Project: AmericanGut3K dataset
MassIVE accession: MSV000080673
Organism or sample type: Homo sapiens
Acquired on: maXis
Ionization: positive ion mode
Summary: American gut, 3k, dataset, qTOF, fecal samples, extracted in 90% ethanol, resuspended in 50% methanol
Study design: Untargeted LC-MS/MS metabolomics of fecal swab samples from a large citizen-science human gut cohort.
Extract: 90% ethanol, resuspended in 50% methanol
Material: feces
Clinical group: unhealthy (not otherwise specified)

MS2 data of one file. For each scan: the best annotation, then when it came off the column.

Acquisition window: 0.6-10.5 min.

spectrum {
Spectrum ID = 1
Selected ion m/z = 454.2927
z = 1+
216.0632 76
282.2791 83 [C18H36NO+ (C3H9O6P lost)]
313.2735 999 [C19H37O3+ (C2H8NO4P lost)]
314.2762 217
393.2383 62 [C19H38O6P+ (C2H7NO lost)]
436.2839 156
454.2930 504 [C21H45NO7P+ precursor]
}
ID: Lipid: LPE 16:0 (C21H44NO7P, [M+H]+). The spectrum gives chain length, not branching or attachment site. RT = 349 s

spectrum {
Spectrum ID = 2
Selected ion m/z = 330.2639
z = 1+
76.0387 608 [C2H6NO2+]
77.0388 33 [C6H5+]
81.0686 74 [C6H9+]
83.0739 56
93.0717 82
97.1017 79 [C7H13+]
111.1162 31 [C8H15+]
121.0996 55
123.1125 36
135.1133 56
149.1320 60 [C11H17+ (C7H19NO4 lost)]
219.2077 129
237.2189 220 [C16H29O+ (C2H7NO3 lost)]
266.2470 47 [C17H32NO+ (CH2O2 + H2O lost)]
282.2772 34
312.2538 999 [C18H34NO3+ (H2O lost)]
313.2608 160
330.2626 213 [C18H36NO4+ precursor]
}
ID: Level 2: 3-hydroxyhexadecanoyl glycine | C18H35NO4 | [M+H]+ | CCCCCCCCCCCCCC(O)CC(=O)NCC(=O)O The spectrum does not place double bonds or branches. RT = 363 s

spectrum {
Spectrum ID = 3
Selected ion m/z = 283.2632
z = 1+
81.0691 218 [C6H9+]
83.0846 295 [C6H11+]
85.1002 347 [C6H13+ (C12H22O2 lost)]
95.0849 229 [C7H11+ (C11H24O2 lost)]
97.1005 308 [C7H13+ (C11H22O2 lost)]
121.1010 243 [C9H13+ (C9H22O2 lost)]
125.0955 252 [C8H13O+ (C10H22O lost)]
135.1166 311 [C10H15+ (C8H20O2 lost)]
139.1112 323 [C9H15O+ (C9H20O lost)]
149.1318 314 [C11H17+ (C7H18O2 lost)]
153.1268 311 [C10H17O+ (C8H18O lost)]
163.1477 286
167.1433 251 [C11H19O+ (C7H16O lost)]
181.1587 220 [C12H21O+ (C6H14O lost)]
195.1739 202 [C13H23O+ (C5H12O lost)]
247.2422 925 [C18H31+ (2 H2O lost)]
265.2526 999 [C18H33O+ (H2O lost)]
283.2632 227 [C18H35O2+ precursor]
}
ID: Ion formula C18H35O2+; adduct and structure open. Confidence 1.00. RT = 387 s

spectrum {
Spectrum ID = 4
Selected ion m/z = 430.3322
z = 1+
120.0800 638 [C8H10N+]
121.0970 59
149.0614 71
166.0856 999 [C9H12NO2+]
168.0913 32
265.2617 45
283.2643 219
309.2748 67
368.3127 66
430.3308 191 [C27H44NO3+ precursor]
}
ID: C27H43NO3, [M+H]+: FA 18:1 amide of phenylalanine or an isomer (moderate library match). RT = 457 s

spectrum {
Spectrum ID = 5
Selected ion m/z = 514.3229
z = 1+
89.0595 826 [C4H9O2+]
102.0674 147
124.0804 163
133.0852 999
144.0766 288
166.0891 289
177.1129 431
188.1027 190
210.1167 183
215.1284 739 [C14H17NO+•]
221.1398 290 [C13H19NO2+•]
232.1310 148 [C14H18NO2+]
259.1565 161 [C16H21NO2+•]
479.2831 178 [C23H43O10+ (H2O + NH3 lost)]
497.2984 251
511.2760 176
511.6169 174
514.3224 155 [C23H48NO11+ precursor]
}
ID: Ion formula C23H48NO11+; adduct and structure open. Confidence 0.95. RT = 228 s

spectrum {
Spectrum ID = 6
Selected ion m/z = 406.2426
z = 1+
81.0701 63 [C6H9+]
93.0691 134 [C7H9+]
107.0849 105 [C8H11+]
121.1041 55
133.0972 50
149.1326 999 [C11H17+]
150.1346 127
189.1655 44
205.1599 33
267.1899 55
269.1746 147 [C15H25O4+ (C4H11NO4 lost)]
329.1957 711 [C17H29O6+ (C2H7NO2 lost)]
330.1939 123
349.1981 32
}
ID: Likely formula C19H32O8 ([M+NH4]+, ion C19H36NO8+). Confidence 0.97. RT = 314 s

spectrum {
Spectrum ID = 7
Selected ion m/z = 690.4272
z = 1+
87.0416 70
89.0580 233
125.0971 67
133.0848 146
134.0891 55
177.1112 70
215.1279 999 [C11H19O4+]
216.1273 103
221.1313 55 [C17H17+]
254.1679 60
259.1530 239 [C13H23O5+]
303.1822 238 [C18H25NO3+•]
347.2065 108 [C17H31O7+]
507.2760 73
635.3696 56
655.3983 108
673.3942 75 [C31H61O15+ (NH3 lost)]
690.4288 764 [C31H64NO15+ precursor]
}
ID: Ion formula C31H64NO15+; adduct and structure open. Confidence 0.95. RT = 238 s

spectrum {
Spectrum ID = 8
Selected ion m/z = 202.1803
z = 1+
155.9748 31
156.1737 51 [C10H22N+ (CH2O2 lost)]
167.1422 45 [C11H19O+ (H2O + NH3 lost)]
174.1851 287 [C10H24NO+ (CO lost)]
184.1728 26
184.2038 38
185.1695 38
202.1804 999 [C11H24NO2+ precursor]
}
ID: Likely formula C11H23NO2 ([M+H]+, ion C11H24NO2+). Confidence 0.90. RT = 262 s

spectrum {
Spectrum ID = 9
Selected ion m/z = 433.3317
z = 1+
121.1013 62 [C9H13+]
133.1010 40
145.1007 66 [C11H13+]
147.1130 59
159.1165 63 [C12H15+]
161.1364 124
173.1328 72 [C13H17+]
227.1973 66
255.2101 722 [C19H27+ (C8H18O4 lost)]
256.2123 172
273.2211 697 [C19H29O+ (C8H16O3 lost)]
274.2231 142
275.2260 63
357.2822 88
358.2832 55
415.3216 369
416.3279 118
433.3325 999 [C27H45O4+ precursor]
}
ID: Likely formula C27H44O4 ([M+H]+, ion C27H45O4+). Confidence 0.96. RT = 381 s

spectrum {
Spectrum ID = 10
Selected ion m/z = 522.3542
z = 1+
95.0858 46 [C7H11+]
104.1063 204 [C5H14NO+]
119.0841 60 [C9H11+]
125.0008 65
133.0824 43
184.0723 465 [C5H15NO4P+]
185.0773 47
203.1786 385 [C15H23+]
204.1830 106
345.2073 57
383.2458 53
405.2251 56
443.2656 159
444.2692 78
463.2612 54
465.2470 111
504.3434 61 [C26H51NO6P+ (H2O lost)]
522.3567 999 [C26H53NO7P+ precursor]
}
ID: Lipid: LPC 18:1 (C26H52NO7P, [M+H]+). RT = 361 s

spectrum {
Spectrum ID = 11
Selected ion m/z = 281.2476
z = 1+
79.0535 89 [C6H7+]
81.0688 437 [C6H9+]
83.0844 207 [C6H11+ (C12H22O2 lost)]
95.0853 72 [C7H11+ (C11H22O2 lost)]
97.1011 215 [C7H13+ (C11H20O2 lost)]
107.0847 211 [C8H11+ (C10H22O2 lost)]
109.1000 251 [C8H13+ (C10H20O2 lost)]
111.1158 118 [C8H15+ (C10H18O2 lost)]
123.1165 337 [C9H15+ (C9H18O2 lost)]
133.0997 88
137.1327 99 [C10H17+ (C8H16O2 lost)]
141.1272 999 [C9H17O+ (C9H16O lost)]
142.1311 85
151.1144 88
245.2298 142
253.2543 219
263.2383 185
281.2495 249 [C18H33O2+ precursor]
}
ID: Ion formula C18H33O2+; adduct and structure open. Confidence 1.00. RT = 397 s

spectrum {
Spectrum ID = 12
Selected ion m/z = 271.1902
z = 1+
79.0521 47
81.0694 364 [C6H9+ (C9H18O4 lost)]
83.0860 83 [C6H11+ (C9H16O4 lost)]
88.0747 54
95.0858 588 [C7H11+ (C8H16O4 lost)]
96.0891 52
97.9600 66
109.1000 362 [C8H13+ (C7H14O4 lost)]
110.1047 44
111.1179 54
113.0938 44
121.1007 59 [C9H13+ (C6H14O4 lost)]
151.1473 999 [C11H19+ (C4H8O4 lost)]
152.1591 59
169.1205 59 [C10H17O2+ (C5H10O2 lost)]
169.1590 107 [C11H21O+ (C4H6O3 lost)]
210.1923 42
211.1719 166
}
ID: Likely formula C15H26O4 ([M+H]+, ion C15H27O4+). Confidence 0.90. RT = 346 s.
Chance of each structure for C15H26O4 [M+H]+: 0.08 [(Z)-2-acetyloxyundec-5-enyl] acetate, CCCCCC=CCCC(COC(C)=O)OC(C)=O; 0.04 CC(=O)OCCC1C(C)(C)CCCC1(C)OC(C)=O; 0.03 CCCCCC=CCC(CCOC(C)=O)OC(C)=O (in silico); 0.85 other

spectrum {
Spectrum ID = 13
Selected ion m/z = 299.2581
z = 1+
81.0688 97 [C6H9+]
83.0846 77 [C6H11+]
95.0847 78 [C7H11+]
97.0997 111 [C7H13+]
107.0854 62 [C8H11+ (C10H24O3 lost)]
109.1008 81 [C8H13+ (C10H22O3 lost)]
111.1169 60 [C8H15+ (C10H20O3 lost)]
123.1171 83 [C9H15+ (C9H20O3 lost)]
125.1328 40 [C9H17+ (C9H18O3 lost)]
141.1266 309 [C9H17O+ (C9H18O2 lost)]
235.2421 40 [C17H31+ (CH2O2 + H2O lost)]
245.2272 139
253.2526 205 [C17H33O+ (CH2O2 lost)]
254.2561 51
263.2362 198 [C18H31O+ (2 H2O lost)]
281.2470 191 [C18H33O2+ (H2O lost)]
282.2488 39
299.2580 999 [C18H35O3+ precursor]
}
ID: Ion formula C18H35O3+; adduct and structure open. Likely class: Fatty Acyls. Confidence 1.00. RT = 397 s

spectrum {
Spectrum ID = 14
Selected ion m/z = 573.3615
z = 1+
89.0580 8
117.0531 6 [C5H9O3+]
133.0885 5
255.2308 19 [C16H31O2+]
256.2325 6
257.2351 7
259.2433 7
291.2339 6
292.2436 6
305.1556 6 [C12H26NaO7+]
319.1371 22 [C14H23O8+]
363.1624 29
364.1603 8
511.3505 6
515.3569 55 [C28H51O8+ (H3NaO2 lost)]
516.3621 12
573.3597 999 [C28H54NaO10+ precursor]
}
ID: Likely formula C28H54O10 ([M+Na]+, ion C28H54NaO10+). Confidence 0.92. RT = 413 s.
Chance of each structure for C28H54O10 [M+Na]+: 0.22 CCCCCCCCCCCCCC(=O)OCCOCCOCCOCCOCCOCCOCC(=O)O (in silico); 0.78 other

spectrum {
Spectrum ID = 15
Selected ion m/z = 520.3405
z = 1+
104.1067 212 [C5H14NO+]
105.1095 20
124.9984 68 [C2H6O4P+]
184.0737 508 [C12H10NO+]
185.0783 28
186.0777 29
199.1692 38 [C12H23O2+]
227.2045 18
258.1072 45
337.2719 15
454.1684 20
459.2860 18
502.3339 23
517.2945 233
518.3026 135
520.3392 999 [C26H51NO7P+ precursor]
}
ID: Lipid: LPC 18:2 (C26H50NO7P, [M+H]+). RT = 340 s

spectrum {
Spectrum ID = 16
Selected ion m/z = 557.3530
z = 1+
80.0514 73
89.0602 232 [C4H9O2+]
109.1021 56
124.0814 53
133.0867 135
143.1070 999 [C8H15O2+]
144.1134 141
168.1190 65
177.1107 122
190.1216 55
265.1607 42
338.6922 49
376.2157 43
421.1459 49
481.1208 61
487.0874 42
550.3356 77
557.3519 89 [C26H53O12+ precursor]
}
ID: Ion formula C26H53O12+; adduct and structure open. Confidence 0.95. RT = 261 s

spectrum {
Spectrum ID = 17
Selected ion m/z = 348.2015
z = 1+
79.0550 74
93.0697 311 [C7H9+]
123.1196 101
133.0663 42
133.1003 154
140.0901 36
143.1072 41
151.1118 999 [C10H15O+ (C6H15NO6 lost)]
152.1143 93
171.0791 38
171.1064 61
196.8807 41
198.1247 39
211.1331 959 [C12H19O3+ (C4H11NO4 lost)]
214.9338 61
257.1820 36
267.2325 41
313.2100 50
}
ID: Likely formula C16H26O7 ([M+NH4]+, ion C16H30NO7+). Confidence 0.93. RT = 254 s

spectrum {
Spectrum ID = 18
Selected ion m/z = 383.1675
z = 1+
79.0533 27 [C6H7+]
83.0094 9 [C2H4NaO2+]
87.0414 11
93.0682 17
121.1009 118 [C9H13+]
122.1040 14
125.0613 10
139.1089 8 [C7H16NaO+]
175.1065 7
241.1434 7 [C13H21O4+ (C4H7NaO4 lost)]
261.1478 12 [C16H21O3+ (CH7NaO5 lost)]
263.1276 17 [C15H19O4+ (C2H9NaO4 lost)]
301.1680 16
321.1644 6 [C16H26NaO5+ (CH2O3 lost)]
323.1465 138
324.1508 14
381.1856 89
383.1672 999 [C17H28NaO8+ precursor]
}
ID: Likely formula C17H28O8 ([M+Na]+, ion C17H28NaO8+). Likely class: Carboxylic acids and derivatives. Confidence 0.98. RT = 277 s.
Chance of each structure for C17H28O8 [M+Na]+: 0.30 4,6,8-triacetyloxynonan-2-yl acetate, CC(=O)OC(C)CC(CC(CC(C)OC(C)=O)OC(C)=O)OC(C)=O; 0.20 [5-acetyloxy-3,3-bis(2-acetyloxyethyl)pentyl] acetate, CC(=O)OCCC(CCOC(C)=O)(CCOC(C)=O)CCOC(C)=O; 0.07 [(2R,3R,4R,5S)-3,4,5-triacetyloxynonan-2-yl] acetate, CCCCC(OC(C)=O)C(OC(C)=O)C(OC(C)=O)C(C)OC(C)=O; 0.04 [(2S,3S,4R)-2,3,4-triacetyloxynonyl] acetate, CCCCCC(OC(C)=O)C(OC(C)=O)C(COC(C)=O)OC(C)=O; 0.39 other

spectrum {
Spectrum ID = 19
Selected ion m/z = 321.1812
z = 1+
83.0847 95 [C6H11+]
108.0795 219 [C7H10N+]
126.0906 387 [C7H12NO+ (C10H13NO3 lost)]
136.0761 225 [C8H10NO+ (C9H15NO3 lost)]
150.0912 548 [C9H12NO+ (C8H13NO3 lost)]
168.1020 999 [C9H14NO2+ (C8H11NO2 lost)]
169.1037 62
178.0856 424 [C10H12NO2+ (C7H13NO2 lost)]
179.0903 77
196.0959 432 [C10H14NO3+ (C7H11NO lost)]
233.1653 59 [C14H21N2O+ (C3H4O3 lost)]
261.1591 135 [C15H21N2O2+ (C2H4O2 lost)]
275.1778 236
293.1859 258 [C16H25N2O3+ (CO lost)]
294.1892 73
303.1694 549 [C17H23N2O3+ (H2O lost)]
304.1714 73
321.1799 601 [C17H25N2O4+ precursor]
}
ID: Likely formula C17H24N2O4 ([M+H]+, ion C17H25N2O4+). Confidence 0.91. RT = 210 s

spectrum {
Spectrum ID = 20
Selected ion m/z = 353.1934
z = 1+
81.0679 23
95.0876 18
109.0993 50
121.0991 18
137.0954 18 [C9H13O+]
151.1483 65 [C11H19+]
199.1666 18
201.1710 22
211.1693 28 [C13H23O2+ (C4H7NaO4 lost)]
233.1493 30 [C13H22NaO2+ (C4H8O4 lost)]
233.2028 18
234.1547 22
293.1724 300
294.1741 32
313.1941 27
331.6908 20
351.2080 38
353.1935 999 [C17H30NaO6+ precursor]
}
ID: Ion formula C17H30NaO6+; adduct and structure open. Confidence 0.93. RT = 335 s

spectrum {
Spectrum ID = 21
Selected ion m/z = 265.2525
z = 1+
81.0678 47
83.0848 116 [C6H11+ (C12H22O lost)]
95.0871 100
97.0651 44 [C6H9O+ (C12H24 lost)]
97.0988 74
109.1000 75 [C8H13+ (C10H20O lost)]
111.0778 40
111.1159 42 [C8H15+ (C10H18O lost)]
121.1008 112 [C9H13+ (C9H20O lost)]
123.1147 85
127.1096 34
135.1172 119 [C10H15+ (C8H18O lost)]
141.1293 34
149.1325 63 [C11H17+ (C7H16O lost)]
163.1483 37 [C12H19+ (C6H14O lost)]
247.2423 299 [C18H31+ (H2O lost)]
248.2461 108
265.2531 999 [C18H33O+ precursor]
}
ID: Ion formula C18H33O+; adduct and structure open. Confidence 1.00. RT = 388 s

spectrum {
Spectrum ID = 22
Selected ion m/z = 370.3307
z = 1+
86.0951 432 [C5H12N+]
95.0855 35 [C7H11+]
109.1001 71 [C8H13+]
115.0562 35
132.1019 999 [C6H14NO2+]
133.1015 42
239.2267 81
249.2190 44
257.1453 48
307.2708 51
324.3223 90
352.3199 105 [C22H42NO2+ (H2O lost)]
370.3306 175 [C22H44NO3+ precursor]
}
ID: Tentative: Leu-C16:0 (C22H43NO3, [M+H]+), C(CC)CCCCCCCCCCCCC(=O)NC(CC(C)C)C(=O)O, or a close isomer. Chain, branch and double-bond positions are not determined. RT = 451 s

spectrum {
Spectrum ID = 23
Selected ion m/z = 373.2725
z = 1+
109.0961 75
121.1016 124 [C9H13+]
149.1305 103
159.1183 77
193.1235 64
197.1303 65 [C15H17+ (C9H20O3 lost)]
213.1660 78
215.1810 303
243.1728 103 [C17H23O+ (C7H14O2 lost)]
243.2179 120
261.1867 65
309.2574 454 [C23H33+ (CH2O2 + H2O lost)]
310.2599 168
337.2501 161 [C24H33O+ (2 H2O lost)]
338.2597 89
355.2625 999 [C24H35O2+ (H2O lost)]
356.2683 364
373.2700 112 [C24H37O3+ precursor]
}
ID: Ion formula C24H37O3+; adduct and structure open. Likely class: Steroids and steroid derivatives. Confidence 1.00. RT = 394 s

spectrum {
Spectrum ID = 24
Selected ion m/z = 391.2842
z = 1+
133.1023 51
145.1003 190 [C11H13+]
149.1309 80 [C11H17+]
159.1179 49
161.1305 58
199.1463 55 [C15H19+ (C9H20O4 lost)]
201.1637 58 [C15H21+ (C9H18O4 lost)]
213.1621 46 [C16H21+ (C8H18O4 lost)]
215.1800 78
309.2574 697 [C23H33+ (CH6O4 lost)]
310.2605 127
319.2403 50 [C24H31+ (H8O4 lost)]
337.2527 220 [C24H33O+ (3 H2O lost)]
355.2637 817 [C24H35O2+ (2 H2O lost)]
356.2642 205
373.2735 999 [C24H37O3+ (H2O lost)]
374.2780 223
391.2869 230 [C24H39O4+ precursor]
}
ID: Neutral formula C24H38O4 ([M+H]+); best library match 12-Ketolithocholic acid, SMILES CC(CCC(=O)O)C1CCC2C3CCC4CC(O)CCC4(C)C3CC(=O)C12C. Compound class: Lipids and lipid-like molecules > Steroids and steroid derivatives. RT = 305 s

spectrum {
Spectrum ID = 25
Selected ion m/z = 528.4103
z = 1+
85.1007 94 [C6H13+]
89.0595 234 [C4H9O2+]
133.0860 224
177.1106 189
221.1370 50 [C10H21O5+]
273.2417 51 [C16H33O3+]
327.2002 44 [C14H31O8+]
371.2242 291 [C16H35O9+ (C10H23N lost)]
372.2262 54
405.2260 53
406.2292 53
465.2466 81
511.3846 695 [C26H55O9+ (NH3 lost)]
512.3878 218
513.3864 55
525.2643 512
526.2726 392
528.4119 999 [C26H58NO9+ precursor]
}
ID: Likely formula C26H54O9 ([M+NH4]+, ion C26H58NO9+). Likely class: Organooxygen compounds. Confidence 0.99. RT = 353 s.
Chance of each structure for C26H54O9 [M+NH4]+: 0.45 CCCCCCCCCCOCCOCCOCCOCCOCCOCCOCCOCCO; 0.05 CC(C)CCCCCCCOCCOCCOCCOCCOCCOCCOCCOCCO; 0.04 CCCCCC(CCC)COCCOCCOCCOCCOCCOCCOCCOCCO; 0.46 other
